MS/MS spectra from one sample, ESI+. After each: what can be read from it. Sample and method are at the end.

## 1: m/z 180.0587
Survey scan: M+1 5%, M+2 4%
TOP (> 50 %): 163.032 [C8H7N2S+]
HIGH (15–50 %): 180.059 [C8H10N3S+ (precursor)]
MID (4–15 %): 139.123
LOW (≤ 4 %): 121.039
ID: Composition C8H10N3S+; not identified further. (p = 0.98). RT = 2.3 min Energy setting: 35.

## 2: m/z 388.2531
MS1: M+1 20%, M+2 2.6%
TOP (> 50 %): 184.169 [C11H22NO+],89.060 [C4H9O2+]
HIGH (15–50 %): 133.086 [C6H13O3+],84.081,371.227,91.055 [C7H7+]
MID (4–15 %): 177.112 [C8H17O4+],130.086,128.107,58.066,119.086 [C9H11+],87.045 [C4H7O2+],91.863,296.331
LOW (≤ 4 %): 123.117,110.097
ID: Composition C16H38NO9+; not identified further. Likely class: Organooxygen compounds. (p = 0.93). RT = 2.9 min Energy setting: 35.

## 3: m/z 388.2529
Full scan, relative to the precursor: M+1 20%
TOP (> 50 %): 89.060 [C4H9O2+],91.055 [C7H7+]
HIGH (15–50 %): 133.086 [C6H13O3+],58.066
MID (4–15 %): 130.086,119.086 [C9H11+],371.227,296.330,184.169 [C11H22NO+],177.112 [C8H17O4+],295.074,87.045 [C4H7O2+]
ID: Composition C16H38NO9+; not identified further. Likely class: Organooxygen compounds. (p = 0.98). RT = 2.3 min Energy setting: 35.

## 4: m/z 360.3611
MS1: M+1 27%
TOP (> 50 %): 119.086 [C9H11+],91.055 [C7H7+]
HIGH (15–50 %): 58.066 [C3H8N+],360.361 [C25H46N+ (precursor)]
MID (4–15 %): 268.299,240.268 [C16H34N+]
LOW (≤ 4 %): 117.070
ID: Likely formula C25H46N ([M]+, ion C25H46N+). Likely class: Benzene and substituted derivatives. (p = 0.97). RT = 2.4 min Energy setting: 35.
Candidates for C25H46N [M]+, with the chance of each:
(4-ethylphenyl)methyl-dimethyl-tetradecylazanium, CCCCCCCCCCCCCC[N+](C)(C)Cc1ccc(CC)cc1: 0.49
Cetalkonium, CCCCCCCCCCCCCCCC[N+](C)(C)Cc1ccccc1: 0.13
not listed: 0.38

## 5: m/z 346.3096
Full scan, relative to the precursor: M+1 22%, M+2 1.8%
TOP (> 50 %): 346.310 [C23H40NO+ (precursor)]
HIGH (15–50 %): 133.065 [C9H9O+],91.055 [C7H7+],119.086 [C9H11+],58.066 [C3H8N+]
MID (4–15 %): 254.247 [C16H32NO+],211.205 [C14H27O+],105.070 [C8H9+],212.237 [C14H30N+]
LOW (≤ 4 %): 279.093,81.070 [C6H9+],95.086 [C7H11+],272.258,136.112 [C9H14N+],183.173,69.070 [C5H9+],89.060,226.216
ID: Composition C23H40NO+; not identified further. Likely class: Benzene and substituted derivatives. (p = 0.97). RT = 2.6 min Energy setting: 35.
Candidates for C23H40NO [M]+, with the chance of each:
CCCCCCCCCCCC(=O)CC[N+](C)(C)Cc1ccccc1 (in silico): 0.19
not listed: 0.81

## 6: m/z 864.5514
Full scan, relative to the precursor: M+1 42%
TOP (> 50 %): 91.055 [C7H7+],723.533,67.055 [C5H7+]
HIGH (15–50 %): 93.070 [C7H9+],79.055 [C6H7+],105.070 [C8H9+],117.070 [C9H9+],131.085 [C10H11+],81.070 [C6H9+],119.085 [C9H11+],129.070 [C10H9+],95.086 [C7H11+],107.086 [C8H11+],145.101 [C11H13+]
MID (4–15 %): 91.862,385.273 [C18H42O6P+],133.101 [C10H13+],143.085 [C11H11+]
ID: phosphatidylethanolamine; PE 46:12; C51H78NO8P; [M+H]+. Only the total of carbons and double bonds is known. RT = 2.7 min Energy setting: 35.

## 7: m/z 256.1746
TOP (> 50 %): 89.060 [C4H9O2+],60.082,133.086 [C6H13O3+],239.148 [C10H23O6+]
MID (4–15 %): 57.071 [C4H9+],58.066,71.086 [C5H11+],130.086,177.112 [C8H17O4+],195.123 [C8H19O5+],85.102 [C6H13+],151.096 [C6H15O4+]
ID: Composition C10H26NO6+; not identified further. Likely class: Organooxygen compounds. (p = 1.00). RT = 2.1 min Energy setting: 35.

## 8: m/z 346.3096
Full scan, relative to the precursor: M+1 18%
TOP (> 50 %): 346.310 [C23H40NO+ (precursor)],91.055 [C7H7+]
HIGH (15–50 %): 58.066 [C3H8N+],119.086 [C9H11+],133.065 [C9H9O+],105.070 [C8H9+],211.205
MID (4–15 %): 246.133,254.247 [C16H32NO+],102.091 [C5H12NO+],212.237 [C14H30N+],57.071 [C4H9+],91.862,67.055 [C5H7+],81.070 [C6H9+],95.086 [C7H11+],71.086 [C5H11+],189.076
ID: Composition C23H40NO+; not identified further. Likely class: Benzene and substituted derivatives. (p = 0.97). RT = 3.0 min Energy setting: 35.
Candidates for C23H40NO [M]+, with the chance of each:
CCCCCCCCCCCC(=O)CC[N+](C)(C)Cc1ccccc1 (in silico): 0.19
not listed: 0.81

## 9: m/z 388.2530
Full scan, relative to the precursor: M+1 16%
TOP (> 50 %): 89.060 [C4H9O2+ from *CCOCCO],133.086 [C6H13O3+ from *CCOCCOCCO],371.227
HIGH (15–50 %): 177.112 [C8H17O4+ from *CCOCCOCCOCCO]
MID (4–15 %): 130.086,327.200,87.044 [C4H7O2+],283.175 [C12H27O7+ from *OCCOCCOCCOCCOCCOCCO],221.138
LOW (≤ 4 %): 91.055
ID: Octaethylene glycol, OCCOCCOCCOCCOCCOCCOCCOCCO; C16H34O9, [M+NH4]+. No standard was run. Likely class: Organooxygen compounds. (p = 0.91). RT = 1.7 min Energy setting: 35.
Candidates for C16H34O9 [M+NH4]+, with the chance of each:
Octaethylene glycol, OCCOCCOCCOCCOCCOCCOCCOCCO: 0.91
not listed: 0.09

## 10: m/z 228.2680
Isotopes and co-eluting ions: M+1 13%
TOP (> 50 %): 228.268 [C15H34N+ (precursor)]
MID (4–15 %): 60.082 [C3H10N+],69.070 [C5H9+],57.071 [C4H9+],62.061,58.066 [C3H8N+],91.864
LOW (≤ 4 %): 71.086 [C5H11+],83.086 [C6H11+],105.070,91.861,111.117 [C8H15+],196.223,91.962,178.162,67.055,85.102 [C6H13+],142.077
ID: Composition C15H34N+; not identified further. (p = 1.00). RT = 2.9 min Energy setting: 35.

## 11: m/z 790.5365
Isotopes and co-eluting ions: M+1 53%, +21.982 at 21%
TOP (> 50 %): 649.518
HIGH (15–50 %): 67.055 [C5H7+],91.055 [C7H7+],81.070 [C6H9+],93.070 [C7H9+],69.070 [C5H9+],95.086 [C7H11+],83.086 [C6H11+],91.863,79.055 [C6H7+]
MID (4–15 %): 105.070 [C8H9+],107.086 [C8H11+],121.101 [C9H13+],55.055 [C4H7+],131.085 [C10H11+],117.070 [C9H9+],109.101 [C8H13+],119.086 [C9H11+]
ID: PE 40:7, C45H76NO8P, [M+H]+; phosphatidylethanolamine by its class-specific fragments. RT = 2.9 min Energy setting: 35.

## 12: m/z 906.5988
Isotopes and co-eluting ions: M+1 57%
TOP (> 50 %): 184.073 [C5H15NO4P+]
HIGH (15–50 %): 86.097 [C5H12N+],125.000 [C2H6O4P+]
ID: Fragments are those of a phosphatidylcholine. Mass fits PC 46:12, C54H84NO8P, as [M+H]+. RT = 3.0 min Energy setting: 35.

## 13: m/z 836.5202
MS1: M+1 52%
TOP (> 50 %): 91.055 [C7H7+],695.502,67.055 [C5H7+]
HIGH (15–50 %): 79.055 [C6H7+],93.070 [C7H9+],105.070 [C8H9+],81.070 [C6H9+],117.070 [C9H9+],131.085 [C10H11+],119.086 [C9H11+],95.086 [C7H11+],145.101 [C11H13+],129.070 [C10H9+],107.086 [C8H11+]
MID (4–15 %): 143.085 [C11H11+],133.101 [C10H13+],121.101 [C9H13+],157.101 [C12H13+]
ID: phosphatidylethanolamine; PE 44:12; C49H74NO8P; [M+H]+. Only the total of carbons and double bonds is known. RT = 2.7 min Energy setting: 35.

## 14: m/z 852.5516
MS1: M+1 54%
TOP (> 50 %): 184.073 [C5H15NO4P+]
HIGH (15–50 %): 86.097 [C5H12N+],125.000 [C2H6O4P+]
MID (4–15 %): 60.081 [C3H10N+],71.074
ID: [M+H]+ of PC 42:11, C50H78NO8P (rule-based lipid annotation). RT = 3.0 min Energy setting: 35.

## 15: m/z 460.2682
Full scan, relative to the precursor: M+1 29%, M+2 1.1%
TOP (> 50 %): 119.086 [C9H11+]
HIGH (15–50 %): 135.080 [C9H11O+]
MID (4–15 %): 107.086 [C8H11+],69.034 [C4H5O+],182.190 [C12H24N+]
LOW (≤ 4 %): 83.050
ID: Precursor ion composition C26H38NO6+; no structure assigned. RT = 1.6 min Energy setting: 35.

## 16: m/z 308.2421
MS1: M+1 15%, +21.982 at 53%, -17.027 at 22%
TOP (> 50 %): 57.034 [C3H5O+],157.122 [C9H17O2+],291.216
HIGH (15–50 %): 99.081 [C6H11O+],59.050 [C3H7O+],115.075 [C6H11O2+]
MID (4–15 %): 117.091 [C6H13O2+],101.096 [C6H13O+],151.096 [C6H15O4+],175.132 [C9H19O3+],81.070 [C6H9+],53.003 [C3HO+],74.061
LOW (≤ 4 %): 215.164,196.085,101.060,89.060,91.861
ID: Likely formula C15H30O5 ([M+NH4]+, ion C15H34NO5+). (p = 0.96). RT = 2.1 min Energy setting: 35.
Candidates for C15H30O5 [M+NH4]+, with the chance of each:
C=CCOCC(C)OCC(C)OCC(C)OCC(C)O: 0.44
2-[2-[2-(2-prop-2-enoxypropoxy)propoxy]propoxy]propan-1-ol, C=CCOC(C)COC(C)COC(C)COC(C)CO: 0.09
CC1COC(C)COC(C)COC(C)COC(C)CO1 (in silico): 0.03
not listed: 0.44

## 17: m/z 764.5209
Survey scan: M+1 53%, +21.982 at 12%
TOP (> 50 %): 623.502
HIGH (15–50 %): 81.070 [C6H9+],67.055 [C5H7+],91.055 [C7H7+],93.070 [C7H9+],95.086 [C7H11+],57.071 [C4H9+],79.055 [C6H7+],71.086 [C5H11+],69.070 [C5H9+],105.070 [C8H9+]
MID (4–15 %): 131.085 [C10H11+],117.070 [C9H9+],85.102 [C6H13+],83.086 [C6H11+],55.055 [C4H7+],109.101 [C8H13+],119.086 [C9H11+]
ID: Lipid: PE 38:6 (C43H74NO8P, [M+H]+). Sum composition; the individual chains are not resolved. RT = 3.1 min Energy setting: 35.

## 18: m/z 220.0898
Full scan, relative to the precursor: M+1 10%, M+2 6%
TOP (> 50 %): 203.063 [C11H11N2S+]
HIGH (15–50 %): 170.084 [C11H10N2+•],144.081 [C10H10N+],179.063 [C9H11N2S+]
MID (4–15 %): 169.076 [C11H9N2+],202.107,145.088,164.040,175.032 [C9H7N2S+]
LOW (≤ 4 %): 188.040,202.056
ID: Composition C11H14N3S+; not identified further. (p = 0.92). RT = 1.6 min Energy setting: 35.

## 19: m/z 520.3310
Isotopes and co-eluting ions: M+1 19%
TOP (> 50 %): 89.060 [C4H9O2+ from *CCOCCO],133.086 [C6H13O3+ from *CCOCCOCCO]
HIGH (15–50 %): 177.112 [C8H17O4+ from *CCOCCOCCOCCO],503.305
MID (4–15 %): 130.086,87.045 [C4H7O2+],242.284 [C16H36N+],441.528,371.690,324.194,196.234,437.245,371.720,246.015,226.791,93.958,247.026,248.208
ID: undecaethylene glycol, OCCOCCOCCOCCOCCOCCOCCOCCOCCOCCOCCO; C22H46O12, [M+NH4]+. No standard was run. Likely class: Organooxygen compounds. (p = 0.92). RT = 1.9 min Energy setting: 35.
Candidates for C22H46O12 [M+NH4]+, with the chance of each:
undecaethylene glycol, OCCOCCOCCOCCOCCOCCOCCOCCOCCOCCOCCO: 0.92
not listed: 0.08

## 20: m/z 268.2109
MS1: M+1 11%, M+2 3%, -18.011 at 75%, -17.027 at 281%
TOP (> 50 %): 59.050 [C3H7O+]
HIGH (15–50 %): 251.185,117.091 [C6H13O2+]
MID (4–15 %): 89.060 [C4H9O2+],57.034 [C3H5O+]
LOW (≤ 4 %): 175.133
ID: Likely formula C12H26O5 ([M+NH4]+, ion C12H30NO5+). Likely class: Organooxygen compounds. (p = 0.98). RT = 2.0 min Energy setting: 35.
Candidates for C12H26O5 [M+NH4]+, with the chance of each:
3-[3-[3-(3-hydroxypropoxy)propoxy]propoxy]propan-1-ol, OCCCOCCCOCCCOCCCO: 0.48
Tetrapropylene glycol, CC(O)COC(C)COC(C)COC(C)CO: 0.23
not listed: 0.29

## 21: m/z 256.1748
TOP (> 50 %): 60.081
HIGH (15–50 %): 89.060 [C4H9O2+],57.071 [C4H9+],239.148
MID (4–15 %): 71.086 [C5H11+],58.066,133.086 [C6H13O3+],85.102 [C6H13+],72.081
LOW (≤ 4 %): 130.086,228.101
ID: Composition C10H26NO6+; not identified further. Likely class: Organooxygen compounds. (p = 0.99). RT = 3.0 min Energy setting: 35.

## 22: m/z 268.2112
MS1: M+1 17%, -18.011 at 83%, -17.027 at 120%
TOP (> 50 %): 59.050 [C3H7O+],251.185
HIGH (15–50 %): 117.091 [C6H13O2+]
MID (4–15 %): 175.133 [C9H19O3+],91.863
LOW (≤ 4 %): 135.101,89.060,100.076,57.034
ID: Likely formula C12H26O5 ([M+NH4]+, ion C12H30NO5+). Likely class: Organooxygen compounds. (p = 0.98). RT = 3.0 min Energy setting: 35.
Candidates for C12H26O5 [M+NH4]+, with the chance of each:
3-[3-[3-(3-hydroxypropoxy)propoxy]propoxy]propan-1-ol, OCCCOCCCOCCCOCCCO: 0.48
Tetrapropylene glycol, CC(O)COC(C)COC(C)COC(C)CO: 0.23
not listed: 0.29

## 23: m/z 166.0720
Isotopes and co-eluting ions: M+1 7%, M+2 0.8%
TOP (> 50 %): 166.072 [C6H8N5O+ (precursor)]
MID (4–15 %): 124.050 [C5H6N3O+],149.046 [C6H5N4O+],125.107
LOW (≤ 4 %): 142.061,73.065,91.862,123.066 [C5H7N4+],107.024 [C5H3N2O+],59.050
ID: Likely formula C6H7N5O ([M+H]+, ion C6H8N5O+). (p = 0.99). RT = 3.1 min Energy setting: 35.
Candidates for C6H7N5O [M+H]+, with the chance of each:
7-MeG, Cn1cnc2nc(N)nc(O)c21: 0.24
9-Methylguanine, Cn1cnc2c(O)nc(N)nc21: 0.10
not listed: 0.66

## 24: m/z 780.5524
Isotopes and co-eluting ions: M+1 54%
TOP (> 50 %): 184.073 [C5H15NO4P+]
HIGH (15–50 %): 86.097 [C5H12N+]
MID (4–15 %): 125.000 [C2H6O4P+],60.081 [C3H10N+]
LOW (≤ 4 %): 780.552 [C44H79NO8P+ (precursor)]
ID: [M+H]+ of PC 36:5, C44H78NO8P (rule-based lipid annotation). Only the total of carbons and double bonds is known. RT = 3.1 min Energy setting: 35.

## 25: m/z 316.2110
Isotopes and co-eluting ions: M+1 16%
TOP (> 50 %): 102.092 [C5H12NO+],316.211 [C16H30NO5+ (precursor)]
HIGH (15–50 %): 123.117 [C9H15+]
MID (4–15 %): 216.123 [C10H18NO4+],81.070 [C6H9+],84.081 [C5H10N+],115.039 [C5H7O3+],62.061 [C2H8NO+],159.065 [C7H11O4+]
LOW (≤ 4 %): 176.091,128.107
ID: Likely formula C16H29NO5 ([M+H]+, ion C16H30NO5+). Likely class: Fatty Acyls. (p = 0.89). RT = 2.6 min Energy setting: 35.
Candidates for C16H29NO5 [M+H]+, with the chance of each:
COC(=O)CCC(=O)OCCN1C(C)(C)CC(O)CC1(C)C: 0.11
CC1(C)CC(OC(=O)CCCC(=O)O)CC(C)(C)N1CCO (in silico): 0.03
COC(=O)CCC(=O)OC1CC(C)(C)N(CCO)C(C)(C)C1 (in silico): 0.03
not listed: 0.83

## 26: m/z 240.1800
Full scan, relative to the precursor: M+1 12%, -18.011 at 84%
TOP (> 50 %): 195.122 [C8H19O5+],89.060 [C4H9O2+],199.001
HIGH (15–50 %): 175.985,199.101,133.086,73.029 [C3H5O2+],59.050 [C3H7O+]
MID (4–15 %): 103.076 [C5H11O2+],116.972,139.988,223.154 [C10H23O5+],157.975,198.098,131.995,91.863,130.086,147.102 [C7H15O3+]
ID: Likely formula C10H22O5 ([M+NH4]+, ion C10H26NO5+). Likely class: Organooxygen compounds. (p = 0.95). RT = 2.6 min Energy setting: 35.
Candidates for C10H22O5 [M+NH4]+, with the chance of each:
Tetraglyme, COCCOCCOCCOCCOC: 0.29
3,6,9,12-Tetraoxatetradecan-1-ol, CCOCCOCCOCCOCCO: 0.04
not listed: 0.67

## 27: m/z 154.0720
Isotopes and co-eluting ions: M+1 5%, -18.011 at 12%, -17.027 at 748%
TOP (> 50 %): 137.046 [C5H5N4O+]
ID: Composition C5H8N5O+; not identified further. (p = 0.99). RT = 3.0 min Energy setting: 35.
Candidates, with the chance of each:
2-amino-1,2,3,8-tetrahydropurin-6-one, NC1NC(=O)C2=NCN=C2N1 as [M+H]+: 0.13
Hypoxanthine, Oc1ncnc2nc[nH]c12 as [M+NH4]+: 0.07
not listed: 0.80

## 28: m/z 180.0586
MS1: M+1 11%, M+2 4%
TOP (> 50 %): 163.032 [C8H7N2S+]
MID (4–15 %): 180.059 [C8H10N3S+ (precursor)]
LOW (≤ 4 %): 136.021
ID: Composition C8H10N3S+; not identified further. (p = 0.98). RT = 1.8 min Energy setting: 35.

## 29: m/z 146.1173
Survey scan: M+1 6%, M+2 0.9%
TOP (> 50 %): 87.044 [C4H7O2+]
HIGH (15–50 %): 146.117 [C7H16NO2+ (precursor)]
MID (4–15 %): 60.081 [C3H10N+]
ID: Composition C7H16NO2+; not identified further. (p = 1.00). RT = 2.1 min Energy setting: 35.
Candidates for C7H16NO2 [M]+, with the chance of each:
Deoxycarnitine, C[N+](C)(C)CCCC(=O)O: 0.41
Acetylcholine, CC(=O)OCC[N+](C)(C)C: 0.32
not listed: 0.27

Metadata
Acquired on: Thermo Q Exactive Orbitrap
Run type: pooled QC
Sample: material: Eye tissue; chromatography: HILIC; Thermo Accucore Amide HILIC (150 x 2.1mm, 2.6um)
Data set: Metabolomic analysis of Axon Regeneration in Xenopus laevis Retina
